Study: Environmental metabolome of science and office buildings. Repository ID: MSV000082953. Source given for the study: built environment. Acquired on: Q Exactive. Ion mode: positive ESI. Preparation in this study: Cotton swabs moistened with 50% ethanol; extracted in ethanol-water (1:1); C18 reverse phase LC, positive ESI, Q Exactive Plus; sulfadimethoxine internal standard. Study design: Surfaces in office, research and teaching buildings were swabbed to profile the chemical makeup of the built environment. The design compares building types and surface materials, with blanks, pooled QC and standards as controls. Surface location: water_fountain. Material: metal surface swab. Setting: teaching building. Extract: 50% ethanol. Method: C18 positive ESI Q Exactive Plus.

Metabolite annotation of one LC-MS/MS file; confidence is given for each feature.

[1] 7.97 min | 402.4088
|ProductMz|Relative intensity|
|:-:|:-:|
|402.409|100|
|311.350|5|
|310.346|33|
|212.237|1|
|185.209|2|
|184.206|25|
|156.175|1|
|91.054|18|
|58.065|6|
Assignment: Ion formula C28H52N+; adduct and structure open. Class: Benzene and substituted derivatives.
Assigned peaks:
  58.065 = C3H8N+
  91.054 = C7H7+
  184.206 = C12H26N+
  310.346 = C21H44N+ loss of C7H8
  402.409 = precursor

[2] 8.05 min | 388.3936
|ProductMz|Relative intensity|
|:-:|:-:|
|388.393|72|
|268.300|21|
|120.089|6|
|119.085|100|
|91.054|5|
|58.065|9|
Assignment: Ion formula C27H50N+; adduct and structure open. Class: Benzene and substituted derivatives.
Assigned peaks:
  58.065 = C3H8N+
  91.054 = C7H7+
  119.085 = C9H11+
  268.300 = C18H38N+ loss of C9H12
  388.393 = precursor

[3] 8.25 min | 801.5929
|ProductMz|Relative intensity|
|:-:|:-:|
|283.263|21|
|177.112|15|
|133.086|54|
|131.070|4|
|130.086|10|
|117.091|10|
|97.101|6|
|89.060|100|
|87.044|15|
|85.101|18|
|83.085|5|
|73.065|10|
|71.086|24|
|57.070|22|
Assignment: Ion formula C41H85O14+; adduct and structure open. Class: Organooxygen compounds.
Assigned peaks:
  57.070 = C4H9+
  71.086 = C5H11+
  73.065 = C4H9O+
  83.085 = C6H11+
  85.101 = C6H13+
  87.044 = C4H7O2+
  89.060 = C4H9O2+
  97.101 = C7H13+
  117.091 = C6H13O2+
  131.070 = C6H11O3+
  133.086 = C6H13O3+
  177.112 = C8H17O4+
  283.263 = C18H35O2+

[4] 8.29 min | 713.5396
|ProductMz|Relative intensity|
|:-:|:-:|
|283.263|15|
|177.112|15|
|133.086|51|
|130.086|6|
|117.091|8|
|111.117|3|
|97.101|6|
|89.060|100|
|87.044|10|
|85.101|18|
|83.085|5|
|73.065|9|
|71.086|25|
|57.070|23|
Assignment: Ion formula C37H77O12+; adduct and structure open. Class: Organooxygen compounds.
Assigned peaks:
  57.070 = C4H9+
  71.086 = C5H11+
  73.065 = C4H9O+
  83.085 = C6H11+
  85.101 = C6H13+
  87.044 = C4H7O2+
  89.060 = C4H9O2+
  97.101 = C7H13+
  117.091 = C6H13O2+
  133.086 = C6H13O3+
  177.112 = C8H17O4+
  283.263 = C18H35O2+

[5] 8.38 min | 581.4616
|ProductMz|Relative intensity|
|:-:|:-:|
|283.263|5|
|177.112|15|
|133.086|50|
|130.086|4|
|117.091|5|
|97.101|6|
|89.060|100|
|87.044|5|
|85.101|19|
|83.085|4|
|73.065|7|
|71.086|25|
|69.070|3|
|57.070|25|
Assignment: Ion formula C31H65O9+; adduct and structure open. Class: Organooxygen compounds.
Assigned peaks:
  57.070 = C4H9+
  71.086 = C5H11+
  73.065 = C4H9O+
  83.085 = C6H11+
  85.101 = C6H13+
  87.044 = C4H7O2+
  97.101 = C7H13+
  117.091 = C6H13O2+
  283.263 = C18H35O2+

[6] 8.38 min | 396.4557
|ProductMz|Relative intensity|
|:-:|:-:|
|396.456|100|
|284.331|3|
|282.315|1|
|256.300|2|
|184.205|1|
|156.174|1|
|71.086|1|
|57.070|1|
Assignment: Ion formula C27H58N+; adduct and structure open. Class: Organonitrogen compounds.
Assigned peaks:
  57.070 = C4H9+
  71.086 = C5H11+
  156.174 = C10H22N+
  184.205 = C12H26N+
  256.300 = C17H38N+ loss of C10H20
  282.315 = C19H40N+ loss of C8H18
  284.331 = C19H42N+ loss of C8H16
  396.456 = precursor

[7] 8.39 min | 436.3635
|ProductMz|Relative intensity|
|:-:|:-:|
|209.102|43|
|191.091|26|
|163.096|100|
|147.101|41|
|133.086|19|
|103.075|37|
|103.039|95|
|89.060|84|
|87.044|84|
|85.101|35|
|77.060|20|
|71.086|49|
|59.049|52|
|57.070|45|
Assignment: Ion formula C23H50NO6+; adduct and structure open.
Assigned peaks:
  57.070 = C4H9+
  59.049 = C3H7O+
  71.086 = C5H11+
  77.060 = C3H9O2+
  85.101 = C6H13+
  87.044 = C4H7O2+
  103.039 = C4H7O3+
  103.075 = C5H11O2+
  147.101 = C7H15O3+
  163.096 = C7H15O4+
  191.091 = C8H15O5+
  209.102 = C8H17O6+

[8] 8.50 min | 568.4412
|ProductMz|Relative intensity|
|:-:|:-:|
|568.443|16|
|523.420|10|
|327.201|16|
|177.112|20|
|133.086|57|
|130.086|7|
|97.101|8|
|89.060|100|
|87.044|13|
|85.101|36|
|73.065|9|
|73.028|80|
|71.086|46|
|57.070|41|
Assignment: Ion C29H62NO9+, likely [M+NH4]+ of C29H58O9; structure open.
Assigned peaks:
  57.070 = C4H9+
  71.086 = C5H11+
  73.028 = C3H5O2+
  73.065 = C4H9O+
  85.101 = C6H13+
  87.044 = C4H7O2+
  89.060 = C4H9O2+
  97.101 = C7H13+
  133.086 = C6H13O3+
  177.112 = C8H17O4+
  327.201 = C14H31O8+
  523.420 = C28H59O8+ loss of CH3NO
  568.443 = precursor
Structure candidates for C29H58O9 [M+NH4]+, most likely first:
  CCCCCCCCCCCCCOCCOCCOCCOCCOCCOCCOCCC(=O)OC (0.11)
  CCCCCCCCCCCCOCCOCCOCCOCCOCCOCCOCCC(=O)OCC (0.09)
  CCCCCCCCCCCCCCOCCOCCOCCOCCOCCOCCOCCC(=O)O (in silico) (0.04)
  not listed (0.76)

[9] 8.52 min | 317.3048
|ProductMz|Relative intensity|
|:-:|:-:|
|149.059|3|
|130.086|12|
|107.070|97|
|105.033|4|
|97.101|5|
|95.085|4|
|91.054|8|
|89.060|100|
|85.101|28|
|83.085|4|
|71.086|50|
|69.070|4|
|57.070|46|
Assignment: Ion C19H41O3+, likely [M+H]+ of C19H40O3; structure open.
Assigned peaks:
  57.070 = C4H9+
  69.070 = C5H9+
  71.086 = C5H11+
  83.085 = C6H11+
  85.101 = C6H13+
  97.101 = C7H13+
  107.070 = C4H11O3+
Structure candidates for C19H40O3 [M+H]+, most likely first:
  2-(2-pentadecoxyethoxy)ethanol, CCCCCCCCCCCCCCCOCCOCCO (0.25)
  CC(C)CCCCCCCCCCCCOCCOCCO (in silico) (0.04)
  2-[2-(3,7,11-trimethyldodecoxy)ethoxy]ethanol, CC(C)CCCC(C)CCCC(C)CCOCCOCCO (0.03)
  not listed (0.68)

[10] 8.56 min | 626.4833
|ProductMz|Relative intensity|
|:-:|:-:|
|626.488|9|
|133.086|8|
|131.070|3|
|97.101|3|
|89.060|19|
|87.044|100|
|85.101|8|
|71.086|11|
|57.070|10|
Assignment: Ion C32H68NO10+, likely [M+NH4]+ of C32H64O10; structure open.
Assigned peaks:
  57.070 = C4H9+
  71.086 = C5H11+
  85.101 = C6H13+
  87.044 = C4H7O2+
  89.060 = C4H9O2+
  133.086 = C6H13O3+
  626.488 = precursor
Structure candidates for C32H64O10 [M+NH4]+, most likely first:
  CCCCCCCCCCCCCCCC(=O)OCCOCCOCCOCCOCCOCCOCCOCCO (0.48)
  not listed (0.52)

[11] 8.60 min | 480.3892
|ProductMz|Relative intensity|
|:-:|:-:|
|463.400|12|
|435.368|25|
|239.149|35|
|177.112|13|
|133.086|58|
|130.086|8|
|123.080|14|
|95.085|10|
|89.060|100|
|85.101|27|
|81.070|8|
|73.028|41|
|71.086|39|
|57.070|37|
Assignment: Ion C25H54NO7+, likely [M+NH4]+ of C25H50O7; structure open. Class: Carboxylic acids and derivatives.
Assigned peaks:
  57.070 = C4H9+
  71.086 = C5H11+
  73.028 = C3H5O2+
  81.070 = C6H9+
  85.101 = C6H13+
  95.085 = C7H11+
  123.080 = C8H11O+
  239.149 = C10H23O6+
  435.368 = C24H51O6+ loss of CH3NO
Structure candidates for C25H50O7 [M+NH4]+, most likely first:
  CCCCCCCCCCCCCCOCCOCCOCCOCCOCCOC=O (in silico) (0.11)
  CCCCCCCCCCCCCOCCOCCOCCOCCOCCOC(C)=O (0.05)
  not listed (0.84)

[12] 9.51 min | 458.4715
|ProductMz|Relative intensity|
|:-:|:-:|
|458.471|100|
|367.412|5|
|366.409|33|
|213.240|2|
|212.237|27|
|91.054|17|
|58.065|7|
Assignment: Ion formula C32H60N+; adduct and structure open. Class: Benzene and substituted derivatives.
Assigned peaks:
  58.065 = C3H8N+
  91.054 = C7H7+
  212.237 = C14H30N+
  366.409 = C25H52N+ loss of C7H8
  458.471 = precursor

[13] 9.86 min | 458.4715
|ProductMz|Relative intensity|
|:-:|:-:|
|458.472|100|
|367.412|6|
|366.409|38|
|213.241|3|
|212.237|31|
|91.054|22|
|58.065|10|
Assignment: Ion formula C32H60N+; adduct and structure open. Class: Benzene and substituted derivatives.
Assigned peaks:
  58.065 = C3H8N+
  91.054 = C7H7+
  212.237 = C14H30N+
  366.409 = C25H52N+ loss of C7H8
  458.472 = precursor

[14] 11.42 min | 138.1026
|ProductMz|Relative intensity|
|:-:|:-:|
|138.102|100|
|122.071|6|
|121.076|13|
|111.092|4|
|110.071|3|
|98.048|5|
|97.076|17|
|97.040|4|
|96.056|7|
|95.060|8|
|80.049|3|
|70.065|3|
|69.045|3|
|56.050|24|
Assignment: Ion formula C7H12N3+; adduct and structure open.
Assigned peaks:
  56.050 = C3H6N+ loss of C4H6N2
  69.045 = C3H5N2+ loss of C4H7N
  70.065 = C4H8N+ loss of C3H4N2
  80.049 = C5H6N+ loss of C2H6N2
  95.060 = C5H7N2+ loss of C2H5N
  96.056 = C4H6N3+ loss of C3H6
  97.076 = C5H9N2+ loss of C2H3N
  110.071 = C5H8N3+ loss of C2H4
  111.092 = C6H11N2+ loss of HCN
  121.076 = C7H9N2+ loss of NH3
  122.071 = C6H8N3+ loss of CH4
  138.102 = precursor
